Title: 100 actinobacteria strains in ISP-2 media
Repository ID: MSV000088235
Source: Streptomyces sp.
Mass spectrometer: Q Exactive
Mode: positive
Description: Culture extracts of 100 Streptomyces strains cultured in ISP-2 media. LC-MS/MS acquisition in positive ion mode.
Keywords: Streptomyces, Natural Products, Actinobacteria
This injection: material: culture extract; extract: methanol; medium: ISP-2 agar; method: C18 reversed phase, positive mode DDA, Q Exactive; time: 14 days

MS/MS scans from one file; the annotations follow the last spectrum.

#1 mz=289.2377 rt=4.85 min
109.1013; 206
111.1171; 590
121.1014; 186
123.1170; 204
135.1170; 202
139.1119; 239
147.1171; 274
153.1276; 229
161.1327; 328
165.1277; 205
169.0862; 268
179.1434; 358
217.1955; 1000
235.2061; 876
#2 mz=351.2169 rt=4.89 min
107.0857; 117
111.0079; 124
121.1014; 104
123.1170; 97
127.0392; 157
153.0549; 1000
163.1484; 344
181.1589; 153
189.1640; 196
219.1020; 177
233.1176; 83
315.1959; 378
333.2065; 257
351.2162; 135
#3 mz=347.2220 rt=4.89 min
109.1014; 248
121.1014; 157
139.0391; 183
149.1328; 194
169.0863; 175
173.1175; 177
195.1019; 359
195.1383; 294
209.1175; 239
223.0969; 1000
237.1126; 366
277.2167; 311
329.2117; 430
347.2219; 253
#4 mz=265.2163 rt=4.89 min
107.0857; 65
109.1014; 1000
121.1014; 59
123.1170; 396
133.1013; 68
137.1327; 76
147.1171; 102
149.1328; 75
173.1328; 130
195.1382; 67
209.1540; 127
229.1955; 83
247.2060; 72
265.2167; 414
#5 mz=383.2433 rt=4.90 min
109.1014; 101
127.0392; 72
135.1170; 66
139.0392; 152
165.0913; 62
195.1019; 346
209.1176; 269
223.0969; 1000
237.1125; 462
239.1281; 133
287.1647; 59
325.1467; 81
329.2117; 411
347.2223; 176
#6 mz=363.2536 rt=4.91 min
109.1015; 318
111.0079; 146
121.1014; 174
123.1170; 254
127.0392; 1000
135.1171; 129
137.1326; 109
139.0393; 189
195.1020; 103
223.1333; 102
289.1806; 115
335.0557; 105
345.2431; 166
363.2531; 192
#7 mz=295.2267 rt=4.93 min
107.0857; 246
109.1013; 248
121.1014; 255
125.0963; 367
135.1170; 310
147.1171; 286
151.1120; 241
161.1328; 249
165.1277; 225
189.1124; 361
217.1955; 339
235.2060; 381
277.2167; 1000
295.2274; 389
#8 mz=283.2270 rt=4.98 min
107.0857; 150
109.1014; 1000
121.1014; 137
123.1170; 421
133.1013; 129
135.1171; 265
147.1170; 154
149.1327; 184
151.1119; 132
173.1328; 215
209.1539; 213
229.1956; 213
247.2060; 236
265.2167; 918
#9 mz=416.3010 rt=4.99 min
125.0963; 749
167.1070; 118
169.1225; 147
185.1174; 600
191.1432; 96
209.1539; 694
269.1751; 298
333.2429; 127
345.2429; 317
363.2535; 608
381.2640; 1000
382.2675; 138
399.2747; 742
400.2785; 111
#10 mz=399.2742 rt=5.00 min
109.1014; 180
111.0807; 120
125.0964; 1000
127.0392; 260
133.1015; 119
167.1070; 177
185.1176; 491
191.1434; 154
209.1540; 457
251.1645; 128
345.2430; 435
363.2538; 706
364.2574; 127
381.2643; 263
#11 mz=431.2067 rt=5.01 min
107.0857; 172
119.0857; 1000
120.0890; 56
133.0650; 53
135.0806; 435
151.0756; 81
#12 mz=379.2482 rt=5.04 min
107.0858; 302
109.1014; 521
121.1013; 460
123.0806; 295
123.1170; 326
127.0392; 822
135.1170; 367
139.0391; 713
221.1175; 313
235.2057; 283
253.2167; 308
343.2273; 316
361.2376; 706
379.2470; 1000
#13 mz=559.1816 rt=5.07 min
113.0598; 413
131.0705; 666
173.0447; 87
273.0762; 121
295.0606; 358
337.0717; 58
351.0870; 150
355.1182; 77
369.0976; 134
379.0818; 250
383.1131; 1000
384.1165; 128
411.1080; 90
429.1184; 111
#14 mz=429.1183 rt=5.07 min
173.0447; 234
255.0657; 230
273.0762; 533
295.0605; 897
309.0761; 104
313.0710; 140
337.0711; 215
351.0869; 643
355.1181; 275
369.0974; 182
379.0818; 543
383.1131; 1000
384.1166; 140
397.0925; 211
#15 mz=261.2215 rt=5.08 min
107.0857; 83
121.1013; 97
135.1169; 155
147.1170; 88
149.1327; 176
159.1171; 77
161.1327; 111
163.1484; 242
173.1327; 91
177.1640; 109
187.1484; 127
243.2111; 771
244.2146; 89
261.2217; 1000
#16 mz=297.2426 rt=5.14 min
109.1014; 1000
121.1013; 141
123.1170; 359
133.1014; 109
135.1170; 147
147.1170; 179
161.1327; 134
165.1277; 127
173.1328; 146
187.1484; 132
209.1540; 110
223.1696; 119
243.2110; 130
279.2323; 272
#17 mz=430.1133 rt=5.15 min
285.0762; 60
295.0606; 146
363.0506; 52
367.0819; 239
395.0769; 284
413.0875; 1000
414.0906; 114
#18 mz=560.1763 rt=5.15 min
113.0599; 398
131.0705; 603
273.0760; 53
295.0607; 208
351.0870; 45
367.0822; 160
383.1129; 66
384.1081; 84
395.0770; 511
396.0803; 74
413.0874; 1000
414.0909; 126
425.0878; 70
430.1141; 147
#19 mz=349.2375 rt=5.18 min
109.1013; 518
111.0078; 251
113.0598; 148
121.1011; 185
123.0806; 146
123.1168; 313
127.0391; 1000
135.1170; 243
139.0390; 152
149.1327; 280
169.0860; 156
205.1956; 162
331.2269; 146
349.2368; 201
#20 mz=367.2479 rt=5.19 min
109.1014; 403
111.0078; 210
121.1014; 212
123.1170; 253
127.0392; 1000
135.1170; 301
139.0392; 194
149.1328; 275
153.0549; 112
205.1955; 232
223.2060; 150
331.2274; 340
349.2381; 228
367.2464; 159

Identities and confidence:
1 (289.2377): Likely formula C16H32O4 ([M+H]+, ion C16H33O4+).
Peak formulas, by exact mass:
m/z 109.1013 C8H13+
m/z 111.1171 C8H15+
m/z 121.1014 C9H13+
m/z 123.1170 C9H15+
m/z 135.1170 C10H15+
m/z 139.1119 C9H15O+
m/z 147.1171 C11H15+
m/z 153.1276 C10H17O+
m/z 217.1955 C16H25+ (H8O4 lost)
m/z 235.2061 C16H27O+ (3 H2O lost)
2 (351.2169): Ion formula C20H31O5+; adduct and structure open.
Peak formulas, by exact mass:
m/z 107.0857 C8H11+
m/z 111.0079 C5H3O3+
m/z 121.1014 C9H13+
m/z 123.1170 C9H15+
m/z 127.0392 C6H7O3+
m/z 153.0549 C8H9O3+
m/z 163.1484 C12H19+
m/z 181.1589 C12H21O+
m/z 189.1640 C14H21+
m/z 219.1020 C13H15O3+
m/z 233.1176 C14H17O3+
m/z 315.1959 C20H27O3+ (2 H2O lost)
m/z 333.2065 C20H29O4+ (H2O lost)
m/z 351.2162 C20H31O5+ precursor
3 (347.2220): Ion formula C21H31O4+; adduct and structure open. Co-elutes with 5, which gives this ion as a fragment: possibly formed in the source.
Peak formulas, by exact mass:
m/z 109.1014 C8H13+
m/z 121.1014 C9H13+
m/z 139.0391 C7H7O3+
m/z 149.1328 C11H17+
m/z 169.0863 C9H13O3+
m/z 173.1175 C9H17O3+
m/z 195.1019 C11H15O3+
m/z 195.1383 C12H19O2+
m/z 209.1175 C12H17O3+
m/z 223.0969 C12H15O4+
m/z 237.1126 C13H17O4+
m/z 277.2167 C18H29O2+ (C3H2O2 lost)
m/z 329.2117 C21H29O3+ (H2O lost)
m/z 347.2219 C21H31O4+ precursor
4 (265.2163): Ion formula C17H29O2+; adduct and structure open.
Peak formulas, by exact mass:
m/z 107.0857 C8H11+
m/z 109.1014 C8H13+
m/z 121.1014 C9H13+
m/z 123.1170 C9H15+
m/z 133.1013 C10H13+
m/z 137.1327 C10H17+
m/z 147.1171 C11H15+
m/z 149.1328 C11H17+
m/z 195.1382 C12H19O2+ (C5H10 lost)
m/z 209.1540 C13H21O2+ (C4H8 lost)
m/z 229.1955 C17H25+ (2 H2O lost)
m/z 247.2060 C17H27O+ (H2O lost)
m/z 265.2167 C17H29O2+ precursor
5 (383.2433): Tentative composition C21H35O6+.
Peak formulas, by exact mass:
m/z 109.1014 C8H13+
m/z 127.0392 C6H7O3+
m/z 135.1170 C10H15+
m/z 139.0392 C7H7O3+
m/z 165.0913 C10H13O2+
m/z 195.1019 C11H15O3+
m/z 209.1176 C12H17O3+
m/z 223.0969 C12H15O4+
m/z 237.1125 C13H17O4+
m/z 239.1281 C13H19O4+
m/z 287.1647 C18H23O3+ (C3H12O3 lost)
m/z 329.2117 C21H29O3+ (3 H2O lost)
m/z 347.2223 C21H31O4+ (2 H2O lost)
6 (363.2536): Ion formula C22H35O4+; adduct and structure open.
Peak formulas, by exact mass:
m/z 109.1015 C8H13+
m/z 111.0079 C5H3O3+
m/z 121.1014 C9H13+
m/z 123.1170 C9H15+
m/z 127.0392 C6H7O3+
m/z 135.1171 C10H15+
m/z 137.1326 C10H17+
m/z 139.0393 C7H7O3+
m/z 195.1020 C11H15O3+
m/z 223.1333 C13H19O3+
m/z 289.1806 C18H25O3+ (C4H10O lost)
m/z 345.2431 C22H33O3+ (H2O lost)
m/z 363.2531 C22H35O4+ precursor
7 (295.2267): Ion formula C18H31O3+; adduct and structure open.
Peak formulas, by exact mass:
m/z 107.0857 C8H11+
m/z 109.1013 C8H13+
m/z 121.1014 C9H13+
m/z 125.0963 C8H13O+
m/z 135.1170 C10H15+
m/z 147.1171 C11H15+
m/z 151.1120 C10H15O+
m/z 161.1328 C12H17+
m/z 165.1277 C11H17O+
m/z 217.1955 C16H25+ (C2H6O3 lost)
m/z 235.2060 C16H27O+ (C2H4O2 lost)
m/z 277.2167 C18H29O2+ (H2O lost)
m/z 295.2274 C18H31O3+ precursor
8 (283.2270): Ion formula C17H31O3+; adduct and structure open.
Peak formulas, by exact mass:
m/z 107.0857 C8H11+
m/z 109.1014 C8H13+
m/z 121.1014 C9H13+
m/z 123.1170 C9H15+
m/z 133.1013 C10H13+
m/z 135.1171 C10H15+
m/z 147.1170 C11H15+
m/z 149.1327 C11H17+
m/z 151.1119 C10H15O+
m/z 209.1539 C13H21O2+ (C4H10O lost)
m/z 229.1956 C17H25+ (3 H2O lost)
m/z 247.2060 C17H27O+ (2 H2O lost)
m/z 265.2167 C17H29O2+ (H2O lost)
9 (416.3010): Likely formula C22H38O6 ([M+NH4]+, ion C22H42NO6+).
Peak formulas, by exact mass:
m/z 125.0963 C8H13O+
m/z 167.1070 C10H15O2+
m/z 169.1225 C10H17O2+
m/z 185.1174 C10H17O3+
m/z 191.1432 C13H19O+
m/z 209.1539 C13H21O2+
m/z 269.1751 C15H25O4+
m/z 333.2429 C21H33O3+ (CH9NO3 lost)
m/z 345.2429 C22H33O3+ (H9NO3 lost)
m/z 363.2535 C22H35O4+ (2 H2O + NH3 lost)
m/z 381.2640 C22H37O5+ (H2O + NH3 lost)
m/z 399.2747 C22H39O6+ (NH3 lost)
10 (399.2742): Ion formula C22H39O6+; adduct and structure open. Possibly an in-source product of 9.
Peak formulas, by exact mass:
m/z 109.1014 C8H13+
m/z 111.0807 C7H11O+
m/z 125.0964 C8H13O+
m/z 127.0392 C6H7O3+
m/z 133.1015 C10H13+
m/z 167.1070 C10H15O2+
m/z 185.1176 C10H17O3+
m/z 191.1434 C13H19O+
m/z 209.1540 C13H21O2+
m/z 251.1645 C15H23O3+
m/z 345.2430 C22H33O3+ (3 H2O lost)
m/z 363.2538 C22H35O4+ (2 H2O lost)
m/z 381.2643 C22H37O5+ (H2O lost)
11 (431.2067): Tentative composition C24H31O7+.
Peak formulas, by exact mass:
m/z 107.0857 C8H11+
m/z 119.0857 C9H11+
m/z 133.0650 C9H9O+
m/z 135.0806 C9H11O+
m/z 151.0756 C9H11O2+
12 (379.2482): Ion formula C22H35O5+; adduct and structure open.
Peak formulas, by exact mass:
m/z 107.0858 C8H11+
m/z 109.1014 C8H13+
m/z 121.1013 C9H13+
m/z 123.0806 C8H11O+
m/z 123.1170 C9H15+
m/z 127.0392 C6H7O3+
m/z 135.1170 C10H15+
m/z 139.0391 C7H7O3+
m/z 221.1175 C13H17O3+
m/z 235.2057 C16H27O+
m/z 253.2167 C16H29O2+
m/z 343.2273 C22H31O3+ (2 H2O lost)
m/z 361.2376 C22H33O4+ (H2O lost)
m/z 379.2470 C22H35O5+ precursor
13 (559.1816): Likely formula C28H30O12 ([M+H]+, ion C28H31O12+).
Peak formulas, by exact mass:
m/z 113.0598 C6H9O2+
m/z 131.0705 C6H11O3+
m/z 173.0447 C7H9O5+
m/z 273.0762 C15H13O5+
m/z 295.0606 C17H11O5+
m/z 337.0717 C19H13O6+
m/z 351.0870 C20H15O6+
m/z 355.1182 C20H19O6+
m/z 369.0976 C20H17O7+
m/z 379.0818 C21H15O7+
m/z 383.1131 C21H19O7+
m/z 411.1080 C22H19O8+
m/z 429.1184 C22H21O9+
14 (429.1183): Ion formula C22H21O9+; adduct and structure open.
Peak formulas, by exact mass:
m/z 173.0447 C7H9O5+
m/z 255.0657 C15H11O4+
m/z 273.0762 C15H13O5+
m/z 295.0605 C17H11O5+
m/z 309.0761 C18H13O5+
m/z 313.0710 C17H13O6+
m/z 337.0711 C19H13O6+ (C3H8O3 lost)
m/z 351.0869 C20H15O6+ (C2H6O3 lost)
m/z 355.1181 C20H19O6+ (C2H2O3 lost)
m/z 369.0974 C20H17O7+ (C2H4O2 lost)
m/z 379.0818 C21H15O7+ (CH6O2 lost)
m/z 383.1131 C21H19O7+ (CH2O2 lost)
m/z 397.0925 C21H17O8+ (CH4O lost)
15 (261.2215): Ion formula C18H29O+; adduct and structure open.
Peak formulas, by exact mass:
m/z 107.0857 C8H11+
m/z 121.1013 C9H13+
m/z 135.1169 C10H15+
m/z 147.1170 C11H15+
m/z 149.1327 C11H17+
m/z 159.1171 C12H15+
m/z 161.1327 C12H17+
m/z 163.1484 C12H19+ (C6H10O lost)
m/z 173.1327 C13H17+ (C5H12O lost)
m/z 177.1640 C13H21+ (C5H8O lost)
m/z 187.1484 C14H19+ (C4H10O lost)
m/z 243.2111 C18H27+ (H2O lost)
m/z 261.2217 C18H29O+ precursor
16 (297.2426): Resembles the [M+H]+ spectrum of FA 18:3 (m/z 279.2319); the precursor differs by +H2O. That gives C18H33O3+. The link is tentative.
Peak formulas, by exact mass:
m/z 109.1014 C8H13+
m/z 121.1013 C9H13+
m/z 123.1170 C9H15+
m/z 133.1014 C10H13+
m/z 135.1170 C10H15+
m/z 147.1170 C11H15+
m/z 161.1327 C12H17+
m/z 165.1277 C11H17O+
m/z 209.1540 C13H21O2+ (C5H12O lost)
m/z 223.1696 C14H23O2+ (C4H10O lost)
m/z 243.2110 C18H27+ (3 H2O lost)
m/z 279.2323 C18H31O2+ (H2O lost)
17 (430.1133): Ion formula C21H20NO9+; adduct and structure open. Likely class: Tetracyclines.
Peak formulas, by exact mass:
m/z 285.0762 C16H13O5+
m/z 295.0606 C17H11O5+
m/z 363.0506 C20H11O7+ (CH9NO2 lost)
m/z 367.0819 C20H15O7+ (CH5NO2 lost)
m/z 395.0769 C21H15O8+ (H2O + NH3 lost)
m/z 413.0875 C21H17O9+ (NH3 lost)
18 (560.1763): Likely formula C27H29NO12 ([M+H]+, ion C27H30NO12+).
Peak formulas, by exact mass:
m/z 113.0599 C6H9O2+
m/z 131.0705 C6H11O3+
m/z 273.0760 C15H13O5+
m/z 295.0607 C17H11O5+
m/z 351.0870 C20H15O6+
m/z 367.0822 C20H15O7+
m/z 383.1129 C21H19O7+
m/z 384.1081 C20H18NO7+
m/z 395.0770 C21H15O8+
m/z 413.0874 C21H17O9+
m/z 425.0878 C22H17O9+
m/z 430.1141 C21H20NO9+
19 (349.2375): Ion formula C21H33O4+; adduct and structure open.
Peak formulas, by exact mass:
m/z 109.1013 C8H13+
m/z 111.0078 C5H3O3+
m/z 113.0598 C6H9O2+
m/z 121.1011 C9H13+
m/z 123.0806 C8H11O+
m/z 123.1168 C9H15+
m/z 127.0391 C6H7O3+
m/z 135.1170 C10H15+
m/z 139.0390 C7H7O3+
m/z 149.1327 C11H17+
m/z 169.0860 C9H13O3+
m/z 205.1956 C15H25+
m/z 331.2269 C21H31O3+ (H2O lost)
m/z 349.2368 C21H33O4+ precursor
20 (367.2479): Ion formula C21H35O5+; adduct and structure open.
Peak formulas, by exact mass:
m/z 109.1014 C8H13+
m/z 111.0078 C5H3O3+
m/z 121.1014 C9H13+
m/z 123.1170 C9H15+
m/z 127.0392 C6H7O3+
m/z 135.1170 C10H15+
m/z 139.0392 C7H7O3+
m/z 149.1328 C11H17+
m/z 153.0549 C8H9O3+
m/z 205.1955 C15H25+
m/z 223.2060 C15H27O+
m/z 331.2274 C21H31O3+ (2 H2O lost)
m/z 349.2381 C21H33O4+ (H2O lost)
m/z 367.2464 C21H35O5+ precursor
